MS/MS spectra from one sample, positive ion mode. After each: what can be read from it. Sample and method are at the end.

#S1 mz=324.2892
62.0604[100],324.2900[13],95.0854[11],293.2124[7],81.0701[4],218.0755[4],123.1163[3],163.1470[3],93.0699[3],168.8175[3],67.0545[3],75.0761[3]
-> [M+H]+ of NAE 18:2, C20H37NO2 (rule-based lipid annotation). The chain is known only by its carbons and double bonds. Observed at 6.9 min.
Annotated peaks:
  62.0604 C2H8NO+
  81.0701 C6H9+
  95.0854 C7H11+
  324.2900 C20H38NO2+ precursor

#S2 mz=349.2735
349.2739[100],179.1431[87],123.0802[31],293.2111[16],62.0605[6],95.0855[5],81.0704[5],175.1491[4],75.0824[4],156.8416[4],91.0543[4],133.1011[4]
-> Composition C22H37O3+; not identified further. Observed at 7.0 min.
Annotated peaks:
  81.0704 C6H9+
  91.0543 C7H7+
  95.0855 C7H11+
  123.0802 C8H11O+
  133.1011 C10H13+
  179.1431 C12H19O+ loss of C10H18O2
  293.2111 C18H29O3+ loss of C4H8
  349.2739 C22H37O3+ precursor

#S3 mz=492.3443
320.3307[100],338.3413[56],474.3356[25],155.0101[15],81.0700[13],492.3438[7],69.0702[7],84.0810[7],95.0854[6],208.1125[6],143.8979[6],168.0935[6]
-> Lipid LPE O-20:2 (C25H50NO6P, [M+H]+); chains and positions are not fixed. Observed at 7.1 min.
Annotated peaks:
  69.0702 C5H9+
  81.0700 C6H9+
  84.0810 C5H10N+
  95.0854 C7H11+
  155.0101 C3H8O5P+
  208.1125 C15H14N+
  320.3307 C22H42N+ loss of C3H9O6P
  338.3413 C22H44NO+ loss of C3H7O5P
  474.3356 C25H49NO5P+ loss of H2O
  492.3438 C25H51NO6P+ precursor

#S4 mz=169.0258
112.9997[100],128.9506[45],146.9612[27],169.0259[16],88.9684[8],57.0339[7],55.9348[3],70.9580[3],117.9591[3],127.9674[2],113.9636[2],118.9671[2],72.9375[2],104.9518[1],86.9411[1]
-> C4H10O5P+; most likely C4H9O5P as [M+H]+. No structure assigned. Class: Organic phosphoric acids and derivatives. Observed at 7.6 min.
Chance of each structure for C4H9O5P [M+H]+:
  methyl oxiran-2-ylmethyl hydrogen phosphate, COP(=O)(O)OCC1CO1, p=0.13
  COP1(=O)OCC(O)CO1, p=0.03
  not listed, p=0.84
Annotated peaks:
  57.0339 C3H5O+ loss of CH5O4P
  112.9997 CH6O4P+ loss of C3H4O
  169.0259 C4H10O5P+ precursor

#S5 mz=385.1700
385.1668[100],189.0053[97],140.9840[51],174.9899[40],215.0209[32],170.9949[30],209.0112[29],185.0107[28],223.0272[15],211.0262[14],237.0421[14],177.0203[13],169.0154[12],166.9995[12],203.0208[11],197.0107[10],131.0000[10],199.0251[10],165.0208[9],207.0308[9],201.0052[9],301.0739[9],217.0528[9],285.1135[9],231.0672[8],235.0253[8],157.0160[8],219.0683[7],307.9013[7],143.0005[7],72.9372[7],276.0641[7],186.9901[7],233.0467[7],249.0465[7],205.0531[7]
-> No confident match or formula. Observed at 7.7 min.

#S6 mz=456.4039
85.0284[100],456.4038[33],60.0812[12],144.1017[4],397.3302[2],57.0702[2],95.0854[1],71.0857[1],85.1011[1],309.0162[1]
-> Lipid: CAR 20:0 (C27H53NO4, [M+H]+). The spectrum gives chain length, not branching or attachment site. Observed at 7.9 min.
Annotated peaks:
  60.0812 C3H10N+
  85.0284 C4H5O2+
  144.1017 C7H14NO2+
  456.4038 C27H54NO4+ precursor

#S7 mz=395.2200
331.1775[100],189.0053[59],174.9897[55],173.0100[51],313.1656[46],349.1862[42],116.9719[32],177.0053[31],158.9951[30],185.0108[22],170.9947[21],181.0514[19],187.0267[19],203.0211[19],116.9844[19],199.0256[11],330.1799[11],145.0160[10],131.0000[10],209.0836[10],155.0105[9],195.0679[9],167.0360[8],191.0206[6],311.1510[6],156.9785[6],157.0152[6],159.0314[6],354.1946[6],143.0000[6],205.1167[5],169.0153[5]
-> Unassigned. Observed at 8.2 min.

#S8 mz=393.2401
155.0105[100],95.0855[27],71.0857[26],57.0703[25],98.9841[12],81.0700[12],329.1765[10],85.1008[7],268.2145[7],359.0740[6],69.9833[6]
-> Composition C19H38O6P+; not identified further. Class: Glycerophospholipids. Observed at 8.4 min.
Chance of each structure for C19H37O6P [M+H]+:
  CPA(16:0/0:0), CCCCCCCCCCCCCCCC(=O)OCC1COP(=O)(O)O1, p=0.30
  not listed, p=0.70
Annotated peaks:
  57.0703 C4H9+
  71.0857 C5H11+
  81.0700 C6H9+
  85.1008 C6H13+
  95.0855 C7H11+
  98.9841 H4O4P+
  155.0105 C3H8O5P+

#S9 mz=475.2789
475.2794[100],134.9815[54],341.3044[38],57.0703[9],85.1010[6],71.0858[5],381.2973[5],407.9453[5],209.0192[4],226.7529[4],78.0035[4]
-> C22H45NaO7P+; most likely C22H45O7P as [M+Na]+. No structure assigned. Class: Glycerophospholipids. Observed at 9.2 min.
Chance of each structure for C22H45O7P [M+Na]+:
  CCCCCCCCCCCCCCCCCC(=O)OCC(O)COP(=O)(O)OC, p=0.51
  CCCCCCCCCCCCCCCCCC(=O)OC(CO)COP(=O)(O)OC (in silico), p=0.05
  not listed, p=0.44
Annotated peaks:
  57.0703 C4H9+
  71.0858 C5H11+
  85.1010 C6H13+
  134.9815 CH5NaO4P+
  209.0192 C4H11NaO6P+
  341.3044 C21H41O3+ loss of CH4NaO4P
  381.2973 C21H42NaO4+ loss of CH3O3P
  475.2794 C22H45NaO7P+ precursor

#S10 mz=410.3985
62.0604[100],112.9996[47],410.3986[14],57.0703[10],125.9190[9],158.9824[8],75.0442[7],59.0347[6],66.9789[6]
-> Lipid: NAE 24:1 (C26H51NO2, [M+H]+). The chain is known only by its carbons and double bonds. Observed at 9.3 min.
Annotated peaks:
  57.0703 C4H9+
  62.0604 C2H8NO+
  75.0442 C3H7O2+
  410.3986 C26H52NO2+ precursor

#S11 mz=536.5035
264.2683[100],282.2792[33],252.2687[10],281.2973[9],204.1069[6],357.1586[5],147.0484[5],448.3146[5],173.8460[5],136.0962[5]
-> Fragments are those of a ceramide. Mass fits Cer 18:1;O2/16:1, C34H65NO3, as [M+H]+. Observed at 9.4 min.
Annotated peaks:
  136.0962 C5H14NO3+
  252.2687 C17H34N+
  264.2683 C18H34N+
  282.2792 C18H36NO+

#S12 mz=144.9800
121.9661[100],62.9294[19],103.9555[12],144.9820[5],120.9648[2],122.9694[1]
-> No confident match or formula. Observed at 9.5 min.

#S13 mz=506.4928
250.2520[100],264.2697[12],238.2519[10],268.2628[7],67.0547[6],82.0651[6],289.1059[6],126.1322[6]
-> C33H64NO2+; most likely C33H65NO3 as [M+H-H2O]+. No structure assigned. Class: Sphingolipids. Observed at 10.1 min.
Annotated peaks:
  67.0547 C5H7+
  82.0651 C5H8N+
  238.2519 C16H32N+
  250.2520 C17H32N+
  268.2628 C17H34NO+

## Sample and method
Organism or sample type: Mus musculus
Acquired on: Q Exactive
Sex: female
Material: vagina
Extract: methanol-water (1:1)
Method: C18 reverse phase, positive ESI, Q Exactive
Project: ABX 3D Mouse Plates 17-21
Repository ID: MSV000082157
